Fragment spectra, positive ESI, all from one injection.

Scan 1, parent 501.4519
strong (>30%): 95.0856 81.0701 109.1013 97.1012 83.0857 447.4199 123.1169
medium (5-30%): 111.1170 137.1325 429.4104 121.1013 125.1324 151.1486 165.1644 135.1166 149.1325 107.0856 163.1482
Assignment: Ion C30H61O5+, likely [M+H]+ of C30H60O5; structure open. tR 383 s.
Annotated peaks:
447.4199 C30H55O2+ loss of 3 H2O
429.4104 C30H53O+ loss of H8O4
165.1644 C12H21+
163.1482 C12H19+
151.1486 C11H19+
149.1325 C11H17+
137.1325 C10H17+
135.1166 C10H15+
125.1324 C9H17+
123.1169 C9H15+
121.1013 C9H13+
111.1170 C8H15+
109.1013 C8H13+
107.0856 C8H11+
97.1012 C7H13+
95.0856 C7H11+
83.0857 C6H11+
81.0701 C6H9+
Ranked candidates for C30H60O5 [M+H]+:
15,28,30-trihydroxytriacontanoic acid, O=C(O)CCCCCCCCCCCCCC(O)CCCCCCCCCCCCC(O)CCO: 0.06
2-[2,2,3,3-tetrakis(2-hydroxyethyl)cycloicosyl]ethanol, OCCC1CCCCCCCCCCCCCCCCCC(CCO)(CCO)C1(CCO)CCO: 0.04
not listed: 0.90

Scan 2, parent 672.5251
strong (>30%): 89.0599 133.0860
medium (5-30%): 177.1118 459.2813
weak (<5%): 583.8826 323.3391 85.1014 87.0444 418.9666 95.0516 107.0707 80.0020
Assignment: Ion C34H74NO11+, likely [M+NH4]+ of C34H70O11; structure open. Class: Organooxygen compounds. tR 390 s.
Annotated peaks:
459.2813 C20H43O11+
177.1118 C8H17O4+
133.0860 C6H13O3+
89.0599 C4H9O2+
Ranked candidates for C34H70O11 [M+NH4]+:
CCCCCCCCCCCCCCOCCOCCOCCOCCOCCOCCOCCOCCOCCOCCO: 0.28
CCCCCCCCCCCCC(C)OCCOCCOCCOCCOCCOCCOCCOCCOCCOCCO (in silico): 0.05
not listed: 0.67

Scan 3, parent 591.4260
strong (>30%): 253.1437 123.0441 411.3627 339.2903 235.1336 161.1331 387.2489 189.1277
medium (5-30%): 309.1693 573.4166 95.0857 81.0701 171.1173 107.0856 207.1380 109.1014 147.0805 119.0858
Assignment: The ion is C35H59O7+. tR 398 s.
Annotated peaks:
573.4166 C35H57O6+ loss of H2O
411.3627 C29H47O+
339.2903 C21H39O3+
309.1693 C17H25O5+
253.1437 C14H21O4+
235.1336 C14H19O3+
207.1380 C13H19O2+
189.1277 C13H17O+
171.1173 C13H15+
161.1331 C12H17+
147.0805 C10H11O+
123.0441 C7H7O2+
119.0858 C9H11+
109.1014 C8H13+
107.0856 C8H11+
95.0857 C7H11+
81.0701 C6H9+

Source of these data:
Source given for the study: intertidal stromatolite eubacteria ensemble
Instrument: Q Exactive
Preparation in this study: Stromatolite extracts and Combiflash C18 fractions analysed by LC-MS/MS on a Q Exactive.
Setting: intertidal pool
Project: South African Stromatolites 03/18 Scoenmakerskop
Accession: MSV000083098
